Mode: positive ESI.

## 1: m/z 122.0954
105.069/100.0 <C8H9+ (loss of NH3)>
122.094/25.1
79.055/7.8 <C6H7+ (loss of C2H5N)>
106.071/6.1
95.059/2.6
83.055/2.5
103.055/2.5
114.942/2.3
Assignment: Ion formula C8H12N+; adduct and structure open. Likely class: Benzene and substituted derivatives. Estimated probability 1.00. RT = 291 s

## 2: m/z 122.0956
105.068/100.0 <C8H9+ (loss of NH3)>
122.095/23.6 <C8H12N+ precursor>
79.054/6.0 <C6H7+ (loss of C2H5N)>
100.037/3.4
107.020/3.3
103.054/2.1
106.073/2.0
Assignment: Ion formula C8H12N+; adduct and structure open. Likely class: Benzene and substituted derivatives. Estimated probability 1.00. RT = 310 s

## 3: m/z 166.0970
166.097/100.0 <C8H12N3O+ precursor>
124.086/46.7 <C6H10N3+ (loss of C2H2O)>
148.085/17.8 <C8H10N3+ (loss of H2O)>
125.069/17.4 <C6H9N2O+ (loss of C2H3N)>
84.043/6.0 <C4H6NO+ (loss of C4H6N2)>
83.059/5.3 <C4H7N2+ (loss of C4H5NO)>
149.089/5.1
115.955/3.1
149.108/3.0
83.022/2.9 <C3H3N2O+ (loss of C5H9N)>
137.083/2.6
122.082/2.3
126.127/1.5
Assignment: Ion formula C8H12N3O+; adduct and structure open. Estimated probability 1.00. RT = 478 s

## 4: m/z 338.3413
338.342/100.0 <C22H44NO+ precursor>
321.314/31.2 <C22H41O+ (loss of NH3)>
303.304/18.3 <C22H39+ (loss of H2O + NH3)>
83.084/14.2 <C6H11+>
97.099/13.9
85.099/9.5 <C6H13+>
170.152/8.9 <C10H20NO+>
97.062/8.2
123.117/8.2 <C9H15+>
121.100/7.2 <C9H13+>
135.120/7.1
198.183/7.1 <C12H24NO+>
81.068/6.5 <C6H9+>
100.076/6.4 <C5H10NO+>
128.106/6.4 <C7H14NO+>
226.217/6.4 <C14H28NO+>
95.087/6.3 <C7H11+>
111.116/6.0 <C8H15+>
Assignment: C22H44NO+; most likely C22H43NO as [M+H]+. No structure assigned. Likely class: Fatty Acyls. Estimated probability 0.97. RT = 471 s

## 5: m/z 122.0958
105.069/100.0 <C8H9+ (loss of NH3)>
99.947/20.8
113.964/20.5
122.093/19.6
90.948/12.9
117.957/10.1
108.958/7.0
100.942/5.8
103.053/5.1
115.943/4.3
98.007/2.8
107.953/2.7
77.037/2.6
109.018/2.2
81.057/2.1
106.966/2.1
Assignment: Ion formula C8H12N+; adduct and structure open. Likely class: Benzene and substituted derivatives. Estimated probability 0.98. RT = 619 s

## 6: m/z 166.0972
166.098/100.0 <C8H12N3O+ precursor>
124.086/66.9 <C6H10N3+ (loss of C2H2O)>
125.071/14.2 <C6H9N2O+ (loss of C2H3N)>
84.043/9.3 <C4H6NO+ (loss of C4H6N2)>
148.088/8.1 <C8H10N3+ (loss of H2O)>
83.059/6.6 <C4H7N2+ (loss of C4H5NO)>
124.065/3.5
109.039/3.0 <C5H5N2O+ (loss of C3H7N)>
137.091/3.0
138.069/2.4
108.058/2.0
124.112/2.0
126.088/1.9
123.088/1.9
111.089/1.8
135.053/1.8
Assignment: C8H12N3O+; most likely C8H11N3O as [M+H]+. No structure assigned. Estimated probability 0.88. RT = 575 s.
Structure candidates for C8H11N3O [M+H]+, most likely first: CC(=O)Nc1ccc(C)c(N)n1 (in silico) 0.08 | CC(=O)Nc1cc(C)cc(N)n1 (in silico) 0.04 | CC(=O)Nc1nc(N)ccc1C (in silico) 0.03 | something else 0.85

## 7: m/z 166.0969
166.096/100.0 <C8H12N3O+ precursor>
124.086/98.8 <C6H10N3+ (loss of C2H2O)>
125.089/17.7
148.087/13.4 <C8H10N3+ (loss of H2O)>
107.059/8.9 <C6H7N2+ (loss of C2H5NO)>
109.075/8.3 <C6H9N2+ (loss of C2H3NO)>
121.998/5.4
120.081/5.2
133.974/4.9
102.948/4.2
123.095/3.7
147.114/3.5
117.957/2.4
Assignment: C8H12N3O+; most likely C8H11N3O as [M+H]+. No structure assigned. Estimated probability 0.97. RT = 477 s

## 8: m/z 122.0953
105.069/100.0 <C8H9+ (loss of NH3)>
122.098/13.3 <C8H12N+ precursor>
103.052/11.1
79.054/4.7 <C6H7+ (loss of C2H5N)>
112.010/3.2
108.028/2.7
106.078/2.5
Assignment: Ion formula C8H12N+; adduct and structure open. Estimated probability 0.92. RT = 311 s

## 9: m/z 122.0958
105.069/100.0 <C8H9+ (loss of NH3)>
122.096/29.3 <C8H12N+ precursor>
113.964/19.5
90.948/18.2
99.948/10.7
115.945/8.9
108.957/3.8
79.050/3.7
106.075/2.9
99.925/2.4
98.950/2.0
100.946/2.0
Assignment: Ion formula C8H12N+; adduct and structure open. Likely class: Benzene and substituted derivatives. Estimated probability 0.98. RT = 621 s

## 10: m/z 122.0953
105.069/100.0 <C8H9+ (loss of NH3)>
122.095/43.8 <C8H12N+ precursor>
106.072/14.1
79.054/5.4 <C6H7+ (loss of C2H5N)>
99.007/3.6
98.938/2.1
89.940/2.0
Assignment: Ion formula C8H12N+; adduct and structure open. Likely class: Benzene and substituted derivatives. Estimated probability 1.00. RT = 312 s

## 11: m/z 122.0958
105.069/100.0 <C8H9+ (loss of NH3)>
122.095/15.1 <C8H12N+ precursor>
106.072/9.7
79.053/9.0 <C6H7+ (loss of C2H5N)>
103.052/6.1
105.045/3.0
107.010/2.2
Assignment: Ion formula C8H12N+; adduct and structure open. Likely class: Benzene and substituted derivatives. Estimated probability 1.00. RT = 280 s

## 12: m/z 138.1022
138.103/100.0 <C7H12N3+ precursor>
121.076/13.6 <C7H9N2+ (loss of NH3)>
123.079/9.0
120.049/8.3
122.067/7.6
83.059/7.3 <C4H7N2+ (loss of C3H5N)>
98.093/5.0
74.936/4.7
Assignment: C7H12N3+; most likely C7H11N3 as [M+H]+. No structure assigned. Estimated probability 0.95. RT = 532 s.
Structure candidates for C7H11N3 [M+H]+, most likely first: 2,4,6-triaminotoluene, Cc1c(N)cc(N)cc1N 0.14 | 3-ethyl-5-methylpyrazin-2-amine, CCc1nc(C)cnc1N 0.06 | 1,3,5-trimethylpyrazin-2-imine, Cc1cn(C)c(=N)c(C)n1 0.05 | something else 0.75

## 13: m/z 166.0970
124.087/100.0 <C6H10N3+ (loss of C2H2O)>
166.096/65.6 <C8H12N3O+ precursor>
125.072/15.8 <C6H9N2O+ (loss of C2H3N)>
149.170/6.0
148.084/5.6
83.060/4.6 <C4H7N2+ (loss of C4H5NO)>
151.048/4.6
96.951/3.9
154.971/3.9
120.081/3.3
102.971/3.0
80.049/2.8
149.094/2.8
149.066/2.6
Assignment: C8H12N3O+; most likely C8H11N3O as [M+H]+. No structure assigned. Likely class: Organonitrogen compounds. Estimated probability 0.97. RT = 447 s.
Structure candidates for C8H11N3O [M+H]+, most likely first: N-(4,6-dimethylpyrimidin-2-yl)acetamide, CC(=O)Nc1nc(C)cc(C)n1 0.05 | N-(2,5-dimethylpyrimidin-4-yl)acetamide, CC(=O)Nc1nc(C)ncc1C (in silico) 0.05 | something else 0.90

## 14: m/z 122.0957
105.069/100.0 <C8H9+ (loss of NH3)>
113.963/26.3
90.948/23.5
99.947/23.3
122.095/17.8 <C8H12N+ precursor>
108.958/10.2
117.958/6.4
106.070/5.2
97.953/5.1
100.939/4.7
115.944/4.3
107.948/4.3
79.050/2.5
94.110/2.5
99.921/2.5
98.941/2.3
74.952/2.1
Assignment: Ion formula C8H12N+; adduct and structure open. Likely class: Benzene and substituted derivatives. Estimated probability 0.98. RT = 617 s

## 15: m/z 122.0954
105.069/100.0 <C8H9+ (loss of NH3)>
122.094/14.1
80.037/2.4
95.047/2.0
Assignment: Ion formula C8H12N+; adduct and structure open. Likely class: Benzene and substituted derivatives. Estimated probability 0.99. RT = 310 s

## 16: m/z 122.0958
105.070/100.0 <C8H9+ (loss of NH3)>
122.096/33.3 <C8H12N+ precursor>
106.073/5.5
105.037/3.1
79.054/2.8
Assignment: Ion formula C8H12N+; adduct and structure open. Likely class: Benzene and substituted derivatives. Estimated probability 1.00. RT = 278 s

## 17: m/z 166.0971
166.097/100.0 <C8H12N3O+ precursor>
124.086/70.5 <C6H10N3+ (loss of C2H2O)>
125.082/9.9
123.092/9.8 <C7H11N2+ (loss of HNCO)>
83.060/9.1 <C4H7N2+ (loss of C4H5NO)>
84.044/6.7 <C4H6NO+ (loss of C4H6N2)>
148.085/6.5 <C8H10N3+ (loss of H2O)>
107.060/5.4 <C6H7N2+ (loss of C2H5NO)>
82.030/3.7 <C4H4NO+ (loss of C4H8N2)>
120.080/2.8
126.085/2.5
150.059/2.5
111.089/2.3
149.077/2.3
107.024/1.9
108.042/1.8
81.044/1.6
Assignment: C8H12N3O+; most likely C8H11N3O as [M+H]+. No structure assigned. Estimated probability 0.86. RT = 574 s.
Structure candidates for C8H11N3O [M+H]+, most likely first: N-(2,5-dimethylpyrimidin-4-yl)acetamide, CC(=O)Nc1nc(C)ncc1C (in silico) 0.09 | CC(=O)Nc1cnc(C)nc1C (in silico) 0.04 | CC(=O)Nc1nc(C)cnc1C (in silico) 0.04 | something else 0.83

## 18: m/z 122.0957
105.069/100.0 <C8H9+ (loss of NH3)>
122.096/25.5 <C8H12N+ precursor>
106.074/10.8
103.052/4.6
79.053/3.7
113.961/2.4
Assignment: Ion formula C8H12N+; adduct and structure open. Likely class: Benzene and substituted derivatives. Estimated probability 1.00. RT = 682 s

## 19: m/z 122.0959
105.069/100.0 <C8H9+ (loss of NH3)>
122.095/34.6 <C8H12N+ precursor>
106.074/9.5
105.047/8.5
116.976/2.1
Assignment: Ion formula C8H12N+; adduct and structure open. Estimated probability 0.96. RT = 322 s

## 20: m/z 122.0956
105.069/100.0 <C8H9+ (loss of NH3)>
122.095/20.6 <C8H12N+ precursor>
106.072/6.6
105.048/3.8
99.947/2.6
91.056/2.3
106.088/2.2
79.054/2.1
Assignment: Ion formula C8H12N+; adduct and structure open. Likely class: Benzene and substituted derivatives. Estimated probability 1.00. RT = 285 s

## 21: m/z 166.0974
166.097/100.0 <C8H12N3O+ precursor>
124.087/92.8 <C6H10N3+ (loss of C2H2O)>
125.087/20.7
83.061/11.9 <C4H7N2+ (loss of C4H5NO)>
84.042/6.6
148.086/6.0 <C8H10N3+ (loss of H2O)>
85.074/5.0
108.044/3.8 <C6H6NO+ (loss of C2H6N2)>
121.074/2.4
126.071/2.1
123.089/2.0
139.088/1.9
149.071/1.9
Assignment: C8H12N3O+; most likely C8H11N3O as [M+H]+. No structure assigned. Likely class: Organonitrogen compounds. Estimated probability 0.95. RT = 576 s.
Structure candidates for C8H11N3O [M+H]+, most likely first: N-(4,6-dimethylpyrimidin-2-yl)acetamide, CC(=O)Nc1nc(C)cc(C)n1 0.05 | N-(2,5-dimethylpyrimidin-4-yl)acetamide, CC(=O)Nc1nc(C)ncc1C (in silico) 0.05 | something else 0.90

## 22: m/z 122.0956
105.069/100.0 <C8H9+ (loss of NH3)>
122.096/19.6 <C8H12N+ precursor>
106.072/13.4
105.093/2.1
Assignment: Ion formula C8H12N+; adduct and structure open. Likely class: Benzene and substituted derivatives. Estimated probability 1.00. RT = 276 s

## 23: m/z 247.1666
124.087/100.0 <C6H10N3+>
148.086/13.0 <C8H10N3+ (loss of C4H9N3)>
137.961/7.6
125.083/6.7 <C5H9N4+>
161.122/5.9
124.042/5.5
187.121/5.5
150.082/5.4
152.037/5.2
201.117/5.2
207.049/4.8
206.141/4.6 <C10H16N5+ (loss of C2H3N)>
106.040/4.4 <C5H4N3+>
204.125/4.4 <C10H14N5+ (loss of C2H5N)>
109.070/4.0
186.105/4.0
191.090/4.0
204.155/3.8
Assignment: Ion formula C12H19N6+; adduct and structure open. Estimated probability 0.95. RT = 567 s

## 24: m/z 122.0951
105.069/100.0 <C8H9+ (loss of NH3)>
122.097/14.5 <C8H12N+ precursor>
106.080/5.4
98.007/4.6
77.936/2.6
97.993/2.5
113.964/2.5
103.055/2.2
Assignment: Ion formula C8H12N+; adduct and structure open. Estimated probability 0.92. RT = 313 s

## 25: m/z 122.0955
105.069/100.0 <C8H9+ (loss of NH3)>
122.094/21.3 <C8H12N+ precursor>
106.072/4.9
105.091/3.1
79.055/2.7
104.055/2.7
105.035/2.3
Assignment: Ion formula C8H12N+; adduct and structure open. Likely class: Benzene and substituted derivatives. Estimated probability 1.00. RT = 299 s

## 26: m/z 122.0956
105.068/100.0 <C8H9+ (loss of NH3)>
122.094/28.1
103.054/4.7
79.054/4.3 <C6H7+ (loss of C2H5N)>
107.024/3.7
105.026/3.0
88.023/2.8
106.074/2.8
Assignment: Ion formula C8H12N+; adduct and structure open. Likely class: Benzene and substituted derivatives. Estimated probability 1.00. RT = 285 s

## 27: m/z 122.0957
105.070/100.0 <C8H9+ (loss of NH3)>
122.095/28.1 <C8H12N+ precursor>
103.053/5.9
106.074/4.7
104.006/2.4
95.047/2.1
Assignment: Ion formula C8H12N+; adduct and structure open. Estimated probability 0.92. RT = 743 s

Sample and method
Organism listed for the study: Escherichia coli
MS platform: maXis 4G
Study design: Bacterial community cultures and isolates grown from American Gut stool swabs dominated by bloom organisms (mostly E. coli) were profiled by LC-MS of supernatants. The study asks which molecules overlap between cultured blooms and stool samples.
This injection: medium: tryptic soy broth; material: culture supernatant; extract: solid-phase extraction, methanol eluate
Project: AMG Bloom Attack
Keywords: bacteria, cultures, bloom
